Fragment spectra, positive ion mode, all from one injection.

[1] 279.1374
[279.138,999] <precursor>
[261.128,172] <C19H17O+ (loss of H2O)>
[251.107,171] <C17H15O2+ (loss of C2H4)>
[250.099,42] <C17H14O2+•>
[238.097,55]
[237.091,274] <C16H13O2+ (loss of C3H6)>
[225.092,73] <C15H13O2+ (loss of C4H6)>
[223.075,390] <C15H11O2+ (loss of C4H8)>
[219.080,52] <C16H11O+ (loss of C3H8O)>
[211.076,137] <C14H11O2+ (loss of C5H8)>
[204.044,93]
[199.075,82] <C13H11O2+ (loss of C6H8)>
[197.060,73] <C13H9O2+ (loss of C6H10)>
[156.011,50]
-> Ion formula C19H19O2+; adduct and structure open. Estimated probability 0.96. Eluted at 3.5 min.

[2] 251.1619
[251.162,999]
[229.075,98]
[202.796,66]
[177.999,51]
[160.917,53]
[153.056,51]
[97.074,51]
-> No confident match or formula. Eluted at 3.5 min.

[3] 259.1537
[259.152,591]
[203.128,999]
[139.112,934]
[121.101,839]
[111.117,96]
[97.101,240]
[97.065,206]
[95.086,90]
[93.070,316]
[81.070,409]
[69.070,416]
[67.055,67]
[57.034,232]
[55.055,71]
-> Unassigned. Eluted at 3.5 min.

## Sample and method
Organism or sample type: Homo sapiens
MS platform: Q Exactive
Run details: time: visit 1; method: C18 reverse phase, positive mode, Q Exactive; treatment: sleep restriction/sleep loss; extract: ethanol-water (9:1); material: stool
Project: ONR Primary - Stool
Repository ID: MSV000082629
